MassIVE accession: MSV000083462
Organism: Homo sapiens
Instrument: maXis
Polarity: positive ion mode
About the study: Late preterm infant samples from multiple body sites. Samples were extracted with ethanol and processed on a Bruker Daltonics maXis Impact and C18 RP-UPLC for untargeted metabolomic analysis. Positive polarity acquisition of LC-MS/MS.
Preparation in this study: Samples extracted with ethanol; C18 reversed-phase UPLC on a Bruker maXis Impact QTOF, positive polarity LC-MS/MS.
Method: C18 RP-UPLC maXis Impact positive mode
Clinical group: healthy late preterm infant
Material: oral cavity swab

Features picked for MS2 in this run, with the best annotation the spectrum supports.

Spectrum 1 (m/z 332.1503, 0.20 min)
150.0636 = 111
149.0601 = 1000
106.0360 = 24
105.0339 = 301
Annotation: Diethylene glycol dibenzoate, O=C(OCCOCCOC(=O)c1ccccc1)c1ccccc1; C18H18O5, [M+NH4]+. No standard was run. Class: Benzene and substituted derivatives.
Structure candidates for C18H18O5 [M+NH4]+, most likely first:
Diethylene glycol dibenzoate, O=C(OCCOCCOC(=O)c1ccccc1)c1ccccc1: 97%
not listed: 3%
Peak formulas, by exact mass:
105.0339 = C7H5O+ benzoyl
149.0601 = C9H9O2+

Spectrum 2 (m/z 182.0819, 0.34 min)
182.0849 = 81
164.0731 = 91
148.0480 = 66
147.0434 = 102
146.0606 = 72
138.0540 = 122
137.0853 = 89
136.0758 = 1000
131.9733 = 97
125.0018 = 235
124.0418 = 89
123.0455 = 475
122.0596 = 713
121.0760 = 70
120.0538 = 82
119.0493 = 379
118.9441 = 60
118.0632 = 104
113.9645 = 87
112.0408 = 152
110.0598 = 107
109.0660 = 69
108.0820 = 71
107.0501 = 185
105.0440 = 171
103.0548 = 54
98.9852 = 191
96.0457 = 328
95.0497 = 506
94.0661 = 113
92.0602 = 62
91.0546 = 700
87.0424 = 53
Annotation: Likely formula C9H11NO3 ([M+H]+, ion C9H12NO3+).
Peak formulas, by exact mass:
87.0424 = C4H7O2+ (loss of C5H5NO)
91.0546 = C7H7+ (loss of C2H5NO3)
94.0661 = C6H8N+ (loss of C3H4O3)
95.0497 = C6H7O+ (loss of C3H5NO2)
96.0457 = C5H6NO+ (loss of C4H6O2)
103.0548 = C8H7+ (loss of CH5NO3)
107.0501 = C7H7O+ (loss of C2H5NO2)
108.0820 = C7H10N+ (loss of C2H2O3)
109.0660 = C7H9O+ (loss of C2H3NO2)
110.0598 = C6H8NO+ (loss of C3H4O2)
112.0408 = C5H6NO2+ (loss of C4H6O)
119.0493 = C8H7O+ (loss of CH5NO2)
122.0596 = C7H8NO+ (loss of C2H4O2)
123.0455 = C7H7O2+ (loss of C2H5NO)
136.0758 = C8H10NO+ (loss of CH2O2)
138.0540 = C7H8NO2+ (loss of C2H4O)
146.0606 = C9H8NO+ (loss of 2 H2O)
147.0434 = C9H7O2+ (loss of H2O + NH3)

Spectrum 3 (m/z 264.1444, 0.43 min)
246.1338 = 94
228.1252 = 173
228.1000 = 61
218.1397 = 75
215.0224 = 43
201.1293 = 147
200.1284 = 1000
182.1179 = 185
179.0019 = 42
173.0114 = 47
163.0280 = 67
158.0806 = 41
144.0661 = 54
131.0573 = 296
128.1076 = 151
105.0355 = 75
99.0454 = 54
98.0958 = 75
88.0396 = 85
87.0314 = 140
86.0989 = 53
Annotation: Likely formula C11H21NO6 ([M+H]+, ion C11H22NO6+). Class: Carboxylic acids and derivatives.
Structure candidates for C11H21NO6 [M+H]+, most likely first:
CC(C)CC(NCC(=O)C(O)C(O)CO)C(=O)O: 19%
CC(C)CC(NCC1(O)OCC(O)C1O)C(=O)O (in silico): 16%
not listed: 65%
Peak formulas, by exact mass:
88.0396 = C3H6NO2+
98.0958 = C6H12N+
99.0454 = C5H7O2+
105.0355 = C7H5O+
128.1076 = C7H14NO+
144.0661 = C6H10NO3+
158.0806 = C7H12NO3+
182.1179 = C10H16NO2+ (loss of CH6O4)
200.1284 = C10H18NO3+ (loss of CH2O2 + H2O)
218.1397 = C10H20NO4+ (loss of CH2O2)
228.1252 = C11H18NO4+ (loss of 2 H2O)
246.1338 = C11H20NO5+ (loss of H2O)

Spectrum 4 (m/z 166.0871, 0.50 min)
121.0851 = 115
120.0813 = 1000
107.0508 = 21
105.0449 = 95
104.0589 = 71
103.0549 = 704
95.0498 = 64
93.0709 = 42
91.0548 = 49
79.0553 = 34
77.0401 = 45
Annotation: Neutral formula C9H11NO2 ([M+H]+); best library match Phenylalanine, SMILES NC(Cc1ccccc1)C(=O)O. (Carboxylic acids and derivatives).
Peak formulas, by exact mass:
79.0553 = C6H7+ (loss of C3H5NO2)
91.0548 = C7H7+ benzyl/tropylium
93.0709 = C7H9+ (loss of C2H3NO2)
95.0498 = C6H7O+ (loss of C3H5NO)
103.0549 = C8H7+ (loss of CH5NO2)
120.0813 = C8H10N+ phenylalanine immonium

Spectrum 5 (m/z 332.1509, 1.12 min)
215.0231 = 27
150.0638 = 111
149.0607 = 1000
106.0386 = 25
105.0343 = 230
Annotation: Diethylene glycol dibenzoate, O=C(OCCOCCOC(=O)c1ccccc1)c1ccccc1; C18H18O5, [M+NH4]+. No standard was run. Class: Benzene and substituted derivatives.
Structure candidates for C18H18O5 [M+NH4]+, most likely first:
Diethylene glycol dibenzoate, O=C(OCCOCCOC(=O)c1ccccc1)c1ccccc1: 97%
not listed: 3%
Peak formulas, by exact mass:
105.0343 = C7H5O+ benzoyl
149.0607 = C9H9O2+
